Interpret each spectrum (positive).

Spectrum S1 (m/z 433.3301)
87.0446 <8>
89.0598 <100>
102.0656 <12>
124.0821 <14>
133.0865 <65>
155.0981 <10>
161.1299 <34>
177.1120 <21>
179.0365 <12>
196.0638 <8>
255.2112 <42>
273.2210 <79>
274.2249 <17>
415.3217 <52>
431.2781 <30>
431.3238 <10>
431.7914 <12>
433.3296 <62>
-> C27H45O4+; most likely C27H44O4 as [M+H]+. No structure assigned. Eluted at 4.7 min.
Peak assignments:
m/z 433.3296 C27H45O4+ (precursor)
m/z 415.3217 C27H43O3+
m/z 273.2210 C19H29O+
m/z 255.2112 C19H27+
m/z 87.0446 C4H7O2+

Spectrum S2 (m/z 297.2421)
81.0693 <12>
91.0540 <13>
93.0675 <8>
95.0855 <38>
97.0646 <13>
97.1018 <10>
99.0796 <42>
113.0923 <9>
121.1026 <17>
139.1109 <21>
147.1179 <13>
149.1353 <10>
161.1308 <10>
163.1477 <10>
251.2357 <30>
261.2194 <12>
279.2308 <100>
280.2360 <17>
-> Composition C18H33O3+; not identified further. Eluted at 4.8 min.
Peak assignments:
m/z 279.2308 C18H31O2+
m/z 163.1477 C12H19+
m/z 139.1109 C9H15O+
m/z 99.0796 C6H11O+
m/z 97.1018 C7H13+
m/z 97.0646 C6H9O+
m/z 95.0855 C7H11+
m/z 91.0540 C7H7+
m/z 81.0693 C6H9+

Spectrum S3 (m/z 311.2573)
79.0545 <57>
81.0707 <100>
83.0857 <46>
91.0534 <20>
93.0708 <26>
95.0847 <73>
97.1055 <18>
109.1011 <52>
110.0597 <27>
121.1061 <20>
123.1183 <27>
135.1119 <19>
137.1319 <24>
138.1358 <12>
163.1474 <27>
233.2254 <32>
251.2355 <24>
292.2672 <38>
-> Composition C19H35O3+; not identified further. This ion alone may not settle the call. Eluted at 4.9 min.
Peak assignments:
m/z 233.2254 C17H29+
m/z 163.1474 C12H19+
m/z 137.1319 C10H17+
m/z 109.1011 C8H13+
m/z 95.0847 C7H11+
m/z 93.0708 C7H9+
m/z 91.0534 C7H7+
m/z 83.0857 C6H11+
m/z 81.0707 C6H9+
m/z 79.0545 C6H7+

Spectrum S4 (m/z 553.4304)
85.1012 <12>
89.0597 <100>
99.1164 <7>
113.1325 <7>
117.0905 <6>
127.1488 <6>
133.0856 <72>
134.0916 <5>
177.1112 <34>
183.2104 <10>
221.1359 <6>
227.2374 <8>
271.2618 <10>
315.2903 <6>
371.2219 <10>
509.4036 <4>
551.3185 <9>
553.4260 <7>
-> C29H61O9+; most likely C29H60O9 as [M+H]+. No structure assigned. Likely class: Organooxygen compounds. Eluted at 4.9 min.
Chance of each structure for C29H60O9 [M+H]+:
CCCCCCCCCCCCCOCCOCCOCCOCCOCCOCCOCCOCCO (0.26)
CC(C)CCCCCCCCCCOCCOCCOCCOCCOCCOCCOCCOCCO (0.05)
something else (0.69)
Peak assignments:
m/z 553.4260 C29H61O9+ (precursor)
m/z 509.4036 C27H57O8+
m/z 315.2903 C19H39O3+
m/z 227.2374 C15H31O+
m/z 183.2104 C13H27+
m/z 177.1112 C8H17O4+
m/z 133.0856 C6H13O3+
m/z 127.1488 C9H19+
m/z 117.0905 C6H13O2+
m/z 113.1325 C8H17+
m/z 99.1164 C7H15+
m/z 89.0597 C4H9O2+
m/z 85.1012 C6H13+

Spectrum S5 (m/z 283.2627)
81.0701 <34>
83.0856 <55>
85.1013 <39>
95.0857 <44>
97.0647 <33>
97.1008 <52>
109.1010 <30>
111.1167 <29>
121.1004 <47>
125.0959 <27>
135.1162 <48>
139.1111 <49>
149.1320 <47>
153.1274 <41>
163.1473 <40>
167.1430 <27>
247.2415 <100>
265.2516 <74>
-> Composition C18H35O2+; not identified further. Eluted at 4.9 min.
Peak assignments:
m/z 265.2516 C18H33O+
m/z 247.2415 C18H31+
m/z 167.1430 C11H19O+
m/z 153.1274 C10H17O+
m/z 149.1320 C11H17+
m/z 139.1111 C9H15O+
m/z 135.1162 C10H15+
m/z 125.0959 C8H13O+
m/z 121.1004 C9H13+
m/z 111.1167 C8H15+
m/z 109.1010 C8H13+
m/z 97.1008 C7H13+
m/z 97.0647 C6H9O+
m/z 95.0857 C7H11+
m/z 85.1013 C6H13+
m/z 83.0856 C6H11+
m/z 81.0701 C6H9+

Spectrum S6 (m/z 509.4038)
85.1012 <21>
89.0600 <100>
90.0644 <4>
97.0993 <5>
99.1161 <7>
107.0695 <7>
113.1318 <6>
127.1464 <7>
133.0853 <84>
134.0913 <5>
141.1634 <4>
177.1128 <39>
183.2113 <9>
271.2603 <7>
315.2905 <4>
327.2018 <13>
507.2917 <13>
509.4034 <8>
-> C27H57O8+; most likely C27H56O8 as [M+H]+. No structure assigned. Likely class: Organooxygen compounds. Eluted at 5.0 min.
Chance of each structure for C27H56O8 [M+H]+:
CCCCCCCCCCCCCOCCOCCOCCOCCOCCOCCOCCO (0.13)
CC(C)CCCCCCCCCCOCCOCCOCCOCCOCCOCCOCCO (0.09)
something else (0.78)
Peak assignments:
m/z 509.4034 C27H57O8+ (precursor)
m/z 327.2018 C14H31O8+
m/z 315.2905 C19H39O3+
m/z 183.2113 C13H27+
m/z 141.1634 C10H21+
m/z 113.1318 C8H17+
m/z 107.0695 C4H11O3+
m/z 99.1161 C7H15+
m/z 85.1012 C6H13+

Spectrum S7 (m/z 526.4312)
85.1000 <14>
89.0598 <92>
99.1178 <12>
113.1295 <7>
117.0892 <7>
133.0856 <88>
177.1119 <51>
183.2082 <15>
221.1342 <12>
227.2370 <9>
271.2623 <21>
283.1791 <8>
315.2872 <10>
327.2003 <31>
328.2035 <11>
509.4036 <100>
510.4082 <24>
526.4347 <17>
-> C27H60NO8+; most likely C27H56O8 as [M+NH4]+. No structure assigned. Likely class: Organooxygen compounds. Eluted at 5.0 min.
Chance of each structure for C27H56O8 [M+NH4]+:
CCCCCCCCCCCCCOCCOCCOCCOCCOCCOCCOCCO (0.17)
CC(C)CCCCCCCCCCOCCOCCOCCOCCOCCOCCOCCO (0.16)
something else (0.67)
Peak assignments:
m/z 526.4347 C27H60NO8+ (precursor)
m/z 509.4036 C27H57O8+
m/z 327.2003 C14H31O8+
m/z 271.2623 C17H35O2+
m/z 227.2370 C15H31O+

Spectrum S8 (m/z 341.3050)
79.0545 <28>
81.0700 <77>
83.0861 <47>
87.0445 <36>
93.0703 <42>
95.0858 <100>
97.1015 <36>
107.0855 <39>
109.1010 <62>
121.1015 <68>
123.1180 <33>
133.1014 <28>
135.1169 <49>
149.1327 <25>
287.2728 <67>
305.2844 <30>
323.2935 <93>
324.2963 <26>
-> C21H41O3+; most likely C21H40O3 as [M+H]+. No structure assigned. Eluted at 5.1 min.
Chance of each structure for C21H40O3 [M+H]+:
henicosa-12,15-diene-1,2,4-triol, CCCCCC=CCC=CCCCCCCCC(O)CC(O)CO (0.27)
henicosa-12,15-diene-1,2,3-triol, CCCCCC=CCC=CCCCCCCCCC(O)C(O)CO (0.05)
something else (0.68)
Peak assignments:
m/z 323.2935 C21H39O2+
m/z 305.2844 C21H37O+
m/z 287.2728 C21H35+
m/z 149.1327 C11H17+
m/z 135.1169 C10H15+
m/z 133.1014 C10H13+
m/z 121.1015 C9H13+
m/z 109.1010 C8H13+
m/z 107.0855 C8H11+
m/z 97.1015 C7H13+
m/z 95.0858 C7H11+
m/z 93.0703 C7H9+
m/z 87.0445 C4H7O2+
m/z 83.0861 C6H11+
m/z 81.0700 C6H9+
m/z 79.0545 C6H7+

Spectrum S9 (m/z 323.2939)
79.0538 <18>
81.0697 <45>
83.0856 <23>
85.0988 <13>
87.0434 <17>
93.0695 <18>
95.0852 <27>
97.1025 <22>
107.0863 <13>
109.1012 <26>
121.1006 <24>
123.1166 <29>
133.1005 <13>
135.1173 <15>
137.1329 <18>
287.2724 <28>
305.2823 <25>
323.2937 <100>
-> Composition C21H39O2+; not identified further. Eluted at 5.1 min.
Peak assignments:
m/z 323.2937 C21H39O2+ (precursor)
m/z 287.2724 C21H35+
m/z 137.1329 C10H17+
m/z 135.1173 C10H15+
m/z 133.1005 C10H13+
m/z 123.1166 C9H15+
m/z 121.1006 C9H13+
m/z 109.1012 C8H13+
m/z 107.0863 C8H11+
m/z 95.0852 C7H11+
m/z 93.0695 C7H9+
m/z 87.0434 C4H7O2+
m/z 83.0856 C6H11+
m/z 81.0697 C6H9+
m/z 79.0538 C6H7+

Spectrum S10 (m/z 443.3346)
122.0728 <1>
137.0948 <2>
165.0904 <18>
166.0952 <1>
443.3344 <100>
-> C23H48NaO6+; most likely C23H48O6 as [M+Na]+. No structure assigned. Likely class: Organooxygen compounds. This ion alone may not settle the call. Eluted at 5.1 min.
Peak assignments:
m/z 443.3344 C23H48NaO6+ (precursor)
m/z 165.0904 C10H13O2+

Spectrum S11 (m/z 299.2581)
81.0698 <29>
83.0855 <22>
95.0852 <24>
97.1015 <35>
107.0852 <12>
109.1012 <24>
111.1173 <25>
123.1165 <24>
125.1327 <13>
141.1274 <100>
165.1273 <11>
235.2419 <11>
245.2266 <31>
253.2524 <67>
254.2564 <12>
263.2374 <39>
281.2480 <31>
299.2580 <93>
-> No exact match. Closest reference: FA 18:2 ([M+H]+ 281.2475), shifted by +18.0106 (+H2O). 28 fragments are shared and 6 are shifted. Ion formula C18H35O3+. Treat the relationship as a lead only. Eluted at 5.1 min.
Peak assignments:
m/z 299.2580 C18H35O3+ (precursor)
m/z 281.2480 C18H33O2+
m/z 263.2374 C18H31O+
m/z 245.2266 C18H29+
m/z 141.1274 C9H17O+
m/z 125.1327 C9H17+
m/z 123.1165 C9H15+
m/z 111.1173 C8H15+
m/z 109.1012 C8H13+
m/z 107.0852 C8H11+
m/z 97.1015 C7H13+
m/z 95.0852 C7H11+
m/z 83.0855 C6H11+
m/z 81.0698 C6H9+

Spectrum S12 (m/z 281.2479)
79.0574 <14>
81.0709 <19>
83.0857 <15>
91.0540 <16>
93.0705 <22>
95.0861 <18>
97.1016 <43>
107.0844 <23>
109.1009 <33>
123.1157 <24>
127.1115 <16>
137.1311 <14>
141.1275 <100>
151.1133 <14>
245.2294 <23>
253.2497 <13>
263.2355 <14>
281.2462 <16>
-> Composition C18H33O2+; not identified further. Eluted at 5.1 min.
Peak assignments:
m/z 281.2462 C18H33O2+ (precursor)
m/z 141.1275 C9H17O+
m/z 127.1115 C8H15O+
m/z 109.1009 C8H13+
m/z 97.1016 C7H13+
m/z 95.0861 C7H11+
m/z 93.0705 C7H9+
m/z 91.0540 C7H7+
m/z 83.0857 C6H11+
m/z 81.0709 C6H9+

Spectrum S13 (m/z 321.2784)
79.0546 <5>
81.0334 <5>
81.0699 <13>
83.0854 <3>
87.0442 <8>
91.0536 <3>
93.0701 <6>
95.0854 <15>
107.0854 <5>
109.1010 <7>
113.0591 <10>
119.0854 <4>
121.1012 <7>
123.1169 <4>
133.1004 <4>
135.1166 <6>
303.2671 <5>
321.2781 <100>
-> Composition C21H37O2+; not identified further. Eluted at 5.2 min.
Peak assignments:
m/z 321.2781 C21H37O2+ (precursor)
m/z 303.2671 C21H35O+
m/z 135.1166 C10H15+
m/z 133.1004 C10H13+
m/z 123.1169 C9H15+
m/z 121.1012 C9H13+
m/z 119.0854 C9H11+
m/z 113.0591 C6H9O2+
m/z 109.1010 C8H13+
m/z 107.0854 C8H11+
m/z 95.0854 C7H11+
m/z 93.0701 C7H9+
m/z 91.0536 C7H7+
m/z 87.0442 C4H7O2+
m/z 83.0854 C6H11+
m/z 81.0699 C6H9+
m/z 81.0334 C5H5O+
m/z 79.0546 C6H7+

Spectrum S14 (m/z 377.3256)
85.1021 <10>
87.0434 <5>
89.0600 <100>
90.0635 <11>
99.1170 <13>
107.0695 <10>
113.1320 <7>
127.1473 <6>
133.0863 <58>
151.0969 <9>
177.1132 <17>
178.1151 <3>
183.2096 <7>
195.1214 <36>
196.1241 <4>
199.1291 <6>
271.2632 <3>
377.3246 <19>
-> C21H45O5+; most likely C21H44O5 as [M+H]+. No structure assigned. Likely class: Organooxygen compounds. Eluted at 5.2 min.
Chance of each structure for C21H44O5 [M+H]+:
2-[2-[2-(2-tridecoxyethoxy)ethoxy]ethoxy]ethanol, CCCCCCCCCCCCCOCCOCCOCCOCCO (0.43)
2-[2-[2-[2-(11-methyldodecoxy)ethoxy]ethoxy]ethoxy]ethanol, CC(C)CCCCCCCCCCOCCOCCOCCOCCO (0.05)
something else (0.52)
Peak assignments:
m/z 377.3246 C21H45O5+ (precursor)
m/z 151.0969 C6H15O4+
m/z 127.1473 C9H19+
m/z 113.1320 C8H17+
m/z 107.0695 C4H11O3+
m/z 99.1170 C7H15+
m/z 87.0434 C4H7O2+
m/z 85.1021 C6H13+

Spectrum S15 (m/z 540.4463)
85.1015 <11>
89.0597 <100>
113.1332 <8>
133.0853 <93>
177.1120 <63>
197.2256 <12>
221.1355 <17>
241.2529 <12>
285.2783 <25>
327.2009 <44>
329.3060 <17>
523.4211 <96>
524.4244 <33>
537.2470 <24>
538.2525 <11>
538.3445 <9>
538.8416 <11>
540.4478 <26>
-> C28H62NO8+; most likely C28H58O8 as [M+NH4]+. No structure assigned. Likely class: Organooxygen compounds. Eluted at 5.3 min.
Chance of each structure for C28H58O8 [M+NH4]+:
CCCCCCCCCCCCCCOCCOCCOCCOCCOCCOCCOCCO (0.52)
something else (0.48)
Peak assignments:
m/z 540.4478 C28H62NO8+ (precursor)
m/z 523.4211 C28H59O8+
m/z 327.2009 C14H31O8+
m/z 285.2783 C18H37O2+
m/z 241.2529 C16H33O+
m/z 197.2256 C14H29+
m/z 113.1332 C8H17+
m/z 85.1015 C6H13+

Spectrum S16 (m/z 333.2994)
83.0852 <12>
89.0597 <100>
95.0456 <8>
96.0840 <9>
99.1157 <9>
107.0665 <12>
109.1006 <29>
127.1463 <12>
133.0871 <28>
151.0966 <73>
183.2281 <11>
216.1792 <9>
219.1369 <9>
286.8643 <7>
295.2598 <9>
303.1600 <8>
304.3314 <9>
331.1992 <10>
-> C19H41O4+; most likely C19H40O4 as [M+H]+. No structure assigned. Likely class: Organooxygen compounds. Eluted at 5.3 min.
Chance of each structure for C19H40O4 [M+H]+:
2-[2-(2-tridecoxyethoxy)ethoxy]ethanol, CCCCCCCCCCCCCOCCOCCOCCO (0.39)
2-[2-(2-tridecan-5-yloxyethoxy)ethoxy]ethanol, CCCCCCCCC(CCCC)OCCOCCOCCO (0.04)
2-[2-(2-tridecan-6-yloxyethoxy)ethoxy]ethanol, CCCCCCCC(CCCCC)OCCOCCOCCO (0.03)
something else (0.54)
Peak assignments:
m/z 151.0966 C6H15O4+
m/z 109.1006 C8H13+
m/z 83.0852 C6H11+

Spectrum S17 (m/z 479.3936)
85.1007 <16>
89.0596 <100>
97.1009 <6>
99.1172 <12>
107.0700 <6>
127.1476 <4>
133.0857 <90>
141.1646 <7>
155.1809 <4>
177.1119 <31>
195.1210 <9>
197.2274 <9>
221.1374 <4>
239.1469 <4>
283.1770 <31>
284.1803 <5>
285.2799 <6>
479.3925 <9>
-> C26H55O7+; most likely C26H54O7 as [M+H]+. No structure assigned. Likely class: Organooxygen compounds. Eluted at 5.4 min.
Chance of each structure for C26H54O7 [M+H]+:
3,6,9,12,15,18-Hexaoxadotriacontan-1-ol, CCCCCCCCCCCCCCOCCOCCOCCOCCOCCOCCO (0.47)
something else (0.53)
Peak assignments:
m/z 479.3925 C26H55O7+ (precursor)
m/z 285.2799 C18H37O2+
m/z 141.1646 C10H21+
m/z 127.1476 C9H19+
m/z 107.0700 C4H11O3+
m/z 99.1172 C7H15+
m/z 97.1009 C7H13+
m/z 85.1007 C6H13+

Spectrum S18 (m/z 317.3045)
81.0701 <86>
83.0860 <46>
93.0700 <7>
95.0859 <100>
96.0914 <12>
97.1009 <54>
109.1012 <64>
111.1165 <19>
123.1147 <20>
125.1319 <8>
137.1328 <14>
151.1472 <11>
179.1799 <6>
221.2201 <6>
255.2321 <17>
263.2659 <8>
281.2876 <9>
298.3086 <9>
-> C19H41O3+; most likely C19H40O3 as [M+H]+. No structure assigned. Likely class: Fatty Acyls. Eluted at 5.4 min.
Peak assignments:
m/z 255.2321 C16H31O2+
m/z 151.1472 C11H19+
m/z 137.1328 C10H17+
m/z 125.1319 C9H17+
m/z 111.1165 C8H15+
m/z 109.1012 C8H13+
m/z 97.1009 C7H13+
m/z 95.0859 C7H11+
m/z 93.0700 C7H9+
m/z 83.0860 C6H11+
m/z 81.0701 C6H9+

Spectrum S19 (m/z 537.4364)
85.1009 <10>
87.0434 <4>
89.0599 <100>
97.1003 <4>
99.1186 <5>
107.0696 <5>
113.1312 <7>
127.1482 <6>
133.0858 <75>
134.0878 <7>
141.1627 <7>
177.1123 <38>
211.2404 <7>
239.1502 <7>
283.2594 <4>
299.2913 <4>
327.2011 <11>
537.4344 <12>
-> C29H61O8+; most likely C29H60O8 as [M+H]+. No structure assigned. Likely class: Organooxygen compounds. Eluted at 5.7 min.
Chance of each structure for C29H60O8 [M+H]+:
CCCCCCCCCCCCCCCOCCOCCOCCOCCOCCOCCOCCO (0.37)
CC(C)CCCC(C)CCCC(C)CCOCCOCCOCCOCCOCCOCCOCCO (0.03)
something else (0.60)
Peak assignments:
m/z 537.4344 C29H61O8+ (precursor)
m/z 327.2011 C14H31O8+
m/z 127.1482 C9H19+
m/z 107.0696 C4H11O3+
m/z 97.1003 C7H13+
m/z 87.0434 C4H7O2+
m/z 85.1009 C6H13+

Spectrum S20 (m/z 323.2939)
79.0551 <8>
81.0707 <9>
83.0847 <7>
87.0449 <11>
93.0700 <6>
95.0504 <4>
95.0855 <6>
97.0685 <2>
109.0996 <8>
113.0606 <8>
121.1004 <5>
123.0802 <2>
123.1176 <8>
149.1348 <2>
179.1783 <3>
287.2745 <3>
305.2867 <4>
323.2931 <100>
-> Composition C21H39O2+; not identified further. Eluted at 5.7 min.
Peak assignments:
m/z 323.2931 C21H39O2+ (precursor)
m/z 123.1176 C9H15+
m/z 123.0802 C8H11O+
m/z 121.1004 C9H13+
m/z 113.0606 C6H9O2+
m/z 95.0855 C7H11+
m/z 93.0700 C7H9+
m/z 87.0449 C4H7O2+
m/z 83.0847 C6H11+
m/z 81.0707 C6H9+
m/z 79.0551 C6H7+

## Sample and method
Sample origin: Homo sapiens
Mass spectrometer: maXis
Preparation in this study: Fecal extracts analysed by untargeted LC-MS/MS on a Bruker maXis qTOF mass spectrometer.
Plant types per week: fewer than 5
Material: feces
Method: maXis qTOF LC-MS/MS
Data set: Feature-Based Molecular Networking Workshop - American Gut subset with metadata for plant consumption
Repository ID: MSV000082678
